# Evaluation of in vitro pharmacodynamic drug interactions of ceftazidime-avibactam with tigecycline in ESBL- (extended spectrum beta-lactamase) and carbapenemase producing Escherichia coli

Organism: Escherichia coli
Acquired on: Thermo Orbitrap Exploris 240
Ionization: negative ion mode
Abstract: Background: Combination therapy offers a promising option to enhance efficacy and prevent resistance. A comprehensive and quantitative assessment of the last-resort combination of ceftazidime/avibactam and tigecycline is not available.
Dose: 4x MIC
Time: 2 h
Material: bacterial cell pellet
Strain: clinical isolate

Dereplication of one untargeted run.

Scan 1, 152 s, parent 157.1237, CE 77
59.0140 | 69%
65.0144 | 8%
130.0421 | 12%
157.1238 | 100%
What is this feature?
Ion C9H17O2-, likely [M-H]- of C9H18O2; structure open. Confidence 0.99.
Candidates for C9H18O2 [M-H]-, with the chance of each: 3,5,5-trimethyl-hexanoic acid, CC(CC(=O)O)CC(C)(C)C, p=0.10; not listed, p=0.90
Assigned peaks: 157.1238 = precursor; 59.0140 = C2H3O2-

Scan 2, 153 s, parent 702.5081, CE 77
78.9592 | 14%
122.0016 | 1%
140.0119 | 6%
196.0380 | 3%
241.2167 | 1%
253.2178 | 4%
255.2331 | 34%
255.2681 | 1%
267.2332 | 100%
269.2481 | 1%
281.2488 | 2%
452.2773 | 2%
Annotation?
Level 3: PE 16:0_17:1 | C38H74NO8P | [M-H]-.
Assigned peaks: 267.2332 = C17H31O2-; 255.2331 = C16H31O2-; 253.2178 = C16H29O2-; 140.0119 = C2H7NO4P-; 78.9592 = O3P-

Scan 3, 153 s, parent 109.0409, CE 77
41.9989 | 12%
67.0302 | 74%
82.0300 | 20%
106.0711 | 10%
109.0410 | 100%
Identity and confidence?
Ion C5H5N2O-, likely [M-H]- of C5H6N2O; structure open. Confidence 0.99.
Candidates for C5H6N2O [M-H]-, with the chance of each: N-(1-cyanoethenyl)acetamide, C=C(C#N)NC(C)=O, p=0.09; 1-(1H-pyrazol-4-yl)ethanone, CC(=O)c1cn[nH]c1, p=0.09; not listed, p=0.82
Assigned peaks: 109.0410 = precursor; 82.0300 = C4H4NO-; 67.0302 = C3H3N2-; 41.9989 = CNO-

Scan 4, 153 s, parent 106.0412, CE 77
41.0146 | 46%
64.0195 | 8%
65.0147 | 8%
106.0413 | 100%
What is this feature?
The ion is C5H4N3-. Confidence 1.00.
Assigned peaks: 106.0413 = precursor; 65.0147 = C3HN2-; 64.0195 = C4H2N-

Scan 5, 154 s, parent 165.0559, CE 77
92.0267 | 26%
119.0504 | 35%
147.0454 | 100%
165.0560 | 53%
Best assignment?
The ion is C9H9O3-. Confidence 1.00.
Assigned peaks: 165.0560 = precursor; 147.0454 = C9H7O2-; 119.0504 = C8H7O-; 92.0267 = C6H4O-•
